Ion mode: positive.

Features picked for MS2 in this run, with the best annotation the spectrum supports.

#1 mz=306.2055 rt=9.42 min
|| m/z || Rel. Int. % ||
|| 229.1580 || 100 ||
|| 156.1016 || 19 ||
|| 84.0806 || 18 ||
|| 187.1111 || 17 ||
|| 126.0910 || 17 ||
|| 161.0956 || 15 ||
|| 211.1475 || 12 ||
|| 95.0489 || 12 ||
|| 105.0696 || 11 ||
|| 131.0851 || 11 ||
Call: Composition C18H28NO3+; not identified further. (p = 1.00).
Peak formulas, by exact mass: 84.0806 = C5H10N+ | 95.0489 = C6H7O+ | 105.0696 = C8H9+ | 126.0910 = C7H12NO+ | 131.0851 = C10H11+ | 156.1016 = C8H14NO2+ | 161.0956 = C11H13O+ | 187.1111 = C13H15O+ | 211.1475 = C16H19+ | 229.1580 = C16H21O+

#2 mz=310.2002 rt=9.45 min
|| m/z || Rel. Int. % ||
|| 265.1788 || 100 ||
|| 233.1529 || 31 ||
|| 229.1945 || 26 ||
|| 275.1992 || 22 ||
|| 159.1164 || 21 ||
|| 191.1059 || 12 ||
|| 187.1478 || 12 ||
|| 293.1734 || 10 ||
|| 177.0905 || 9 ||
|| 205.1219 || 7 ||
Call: Best ion formula, uncertain: C17H28NO4+. (p = 0.79).
Peak formulas, by exact mass: 159.1164 = C12H15+ | 177.0905 = C11H13O2+ | 187.1478 = C14H19+ | 191.1059 = C12H15O2+ | 205.1219 = C13H17O2+ | 233.1529 = C15H21O2+ | 265.1788 = C16H25O3+ | 293.1734 = C17H25O4+

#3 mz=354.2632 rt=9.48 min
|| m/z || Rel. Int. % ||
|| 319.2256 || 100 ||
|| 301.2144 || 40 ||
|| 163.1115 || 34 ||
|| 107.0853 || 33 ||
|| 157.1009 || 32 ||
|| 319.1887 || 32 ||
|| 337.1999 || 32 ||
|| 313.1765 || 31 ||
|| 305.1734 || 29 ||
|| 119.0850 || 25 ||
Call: Ion C20H36NO4+, likely [M+NH4]+ of C20H32O4; structure open. (p = 0.97).
Peak formulas, by exact mass: 107.0853 = C8H11+ | 119.0850 = C9H11+ | 157.1009 = C12H13+ | 163.1115 = C11H15O+ | 301.2144 = C20H29O2+ | 319.2256 = C20H31O3+

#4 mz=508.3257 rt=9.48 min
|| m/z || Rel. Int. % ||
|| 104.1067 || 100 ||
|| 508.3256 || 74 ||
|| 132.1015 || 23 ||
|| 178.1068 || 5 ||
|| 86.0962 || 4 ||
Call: Composition C28H46NO7+; not identified further. (p = 0.93).
Peak formulas, by exact mass: 104.1067 = C5H14NO+ | 132.1015 = C6H14NO2+ | 178.1068 = C7H16NO4+ | 508.3256 = precursor

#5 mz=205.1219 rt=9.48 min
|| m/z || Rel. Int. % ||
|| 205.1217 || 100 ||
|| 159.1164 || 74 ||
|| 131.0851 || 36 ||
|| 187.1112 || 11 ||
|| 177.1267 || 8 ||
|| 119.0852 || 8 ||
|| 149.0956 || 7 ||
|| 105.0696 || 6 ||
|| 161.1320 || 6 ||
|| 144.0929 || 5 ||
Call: Composition C13H17O2+; not identified further. (p = 1.00).
Peak formulas, by exact mass: 105.0696 = C8H9+ | 119.0852 = C9H11+ | 131.0851 = C10H11+ | 149.0956 = C10H13O+ | 159.1164 = C12H15+ | 161.1320 = C12H17+ | 177.1267 = C12H17O+ | 187.1112 = C13H15O+ | 205.1217 = precursor

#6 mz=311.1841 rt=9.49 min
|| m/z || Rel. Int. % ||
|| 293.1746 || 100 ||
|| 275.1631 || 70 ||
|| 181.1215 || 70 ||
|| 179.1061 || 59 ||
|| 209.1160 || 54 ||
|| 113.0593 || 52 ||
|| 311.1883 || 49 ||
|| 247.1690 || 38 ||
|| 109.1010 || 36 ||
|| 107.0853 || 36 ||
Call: Composition C17H27O5+; not identified further. (p = 0.93).
Peak formulas, by exact mass: 107.0853 = C8H11+ | 109.1010 = C8H13+ | 113.0593 = C6H9O2+ | 179.1061 = C11H15O2+ | 181.1215 = C11H17O2+ | 209.1160 = C12H17O3+ | 247.1690 = C16H23O2+ | 275.1631 = C17H23O3+ | 293.1746 = C17H25O4+

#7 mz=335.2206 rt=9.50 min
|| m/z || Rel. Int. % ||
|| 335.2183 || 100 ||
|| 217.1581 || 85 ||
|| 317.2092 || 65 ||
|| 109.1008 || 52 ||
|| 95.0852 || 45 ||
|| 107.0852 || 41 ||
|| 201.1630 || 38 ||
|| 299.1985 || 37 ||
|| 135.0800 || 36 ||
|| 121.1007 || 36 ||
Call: Not annotated.

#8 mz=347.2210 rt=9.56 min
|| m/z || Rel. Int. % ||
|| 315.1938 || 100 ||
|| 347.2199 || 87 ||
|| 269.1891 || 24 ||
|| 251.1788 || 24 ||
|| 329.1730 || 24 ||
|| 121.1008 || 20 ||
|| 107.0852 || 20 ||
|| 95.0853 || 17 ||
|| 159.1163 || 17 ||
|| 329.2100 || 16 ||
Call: Composition C21H31O4+; not identified further. (p = 1.00).
Peak formulas, by exact mass: 95.0853 = C7H11+ | 107.0852 = C8H11+ | 159.1163 = C12H15+ | 251.1788 = C19H23+ | 269.1891 = C19H25O+ | 315.1938 = C20H27O3+ | 329.2100 = C21H29O3+ | 347.2199 = precursor

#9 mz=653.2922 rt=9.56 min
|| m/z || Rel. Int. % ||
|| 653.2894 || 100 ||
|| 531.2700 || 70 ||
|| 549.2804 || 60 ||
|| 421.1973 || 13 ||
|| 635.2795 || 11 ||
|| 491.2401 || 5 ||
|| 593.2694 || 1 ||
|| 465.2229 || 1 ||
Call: Ion C34H46NaO11+, likely [M+Na]+ of C34H46O11; structure open. (p = 0.94).
Peak formulas, by exact mass: 421.1973 = C24H30NaO5+ | 491.2401 = C28H36NaO6+ | 531.2700 = C31H40NaO6+ | 549.2804 = C31H42NaO7+ | 635.2795 = C34H44NaO10+ | 653.2894 = precursor

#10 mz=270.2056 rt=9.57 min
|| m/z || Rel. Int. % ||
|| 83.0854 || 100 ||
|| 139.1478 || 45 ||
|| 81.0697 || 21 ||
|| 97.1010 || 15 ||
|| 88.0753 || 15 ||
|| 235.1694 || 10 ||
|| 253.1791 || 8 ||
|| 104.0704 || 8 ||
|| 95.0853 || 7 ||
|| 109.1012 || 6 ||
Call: Composition C15H28NO3+; not identified further. Class: Carboxylic acids and derivatives. (p = 1.00).
Peak formulas, by exact mass: 81.0697 = C6H9+ | 83.0854 = C6H11+ | 88.0753 = C4H10NO+ | 95.0853 = C7H11+ | 97.1010 = C7H13+ | 104.0704 = C4H10NO2+ | 109.1012 = C8H13+ | 139.1478 = C10H19+ | 235.1694 = C15H23O2+ | 253.1791 = C15H25O3+

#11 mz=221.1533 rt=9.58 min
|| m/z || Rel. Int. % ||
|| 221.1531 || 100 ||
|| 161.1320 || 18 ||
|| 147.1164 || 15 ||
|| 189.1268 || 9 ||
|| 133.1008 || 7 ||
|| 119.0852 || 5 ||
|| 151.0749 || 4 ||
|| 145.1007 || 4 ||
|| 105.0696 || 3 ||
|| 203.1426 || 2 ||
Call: Composition C14H21O2+; not identified further. (p = 1.00).
Peak formulas, by exact mass: 105.0696 = C8H9+ | 119.0852 = C9H11+ | 147.1164 = C11H15+ | 151.0749 = C9H11O2+ | 161.1320 = C12H17+ | 189.1268 = C13H17O+ | 203.1426 = C14H19O+ | 221.1531 = precursor

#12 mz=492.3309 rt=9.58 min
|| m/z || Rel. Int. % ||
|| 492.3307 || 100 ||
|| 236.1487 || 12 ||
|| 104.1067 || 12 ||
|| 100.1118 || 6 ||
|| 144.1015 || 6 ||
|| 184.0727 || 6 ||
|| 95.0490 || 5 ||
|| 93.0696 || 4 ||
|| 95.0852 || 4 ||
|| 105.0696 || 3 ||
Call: Fragments are those of a lyso-DGTS or lyso-DGTA betaine lipid. Mass fits LDGTS 18:5, C28H45NO6, as [M+H]+.
Peak formulas, by exact mass: 93.0696 = C7H9+ | 95.0490 = C6H7O+ | 95.0852 = C7H11+ | 100.1118 = C6H14N+ | 105.0696 = C8H9+ | 144.1015 = C7H14NO2+ | 236.1487 = C10H22NO5+ | 492.3307 = precursor
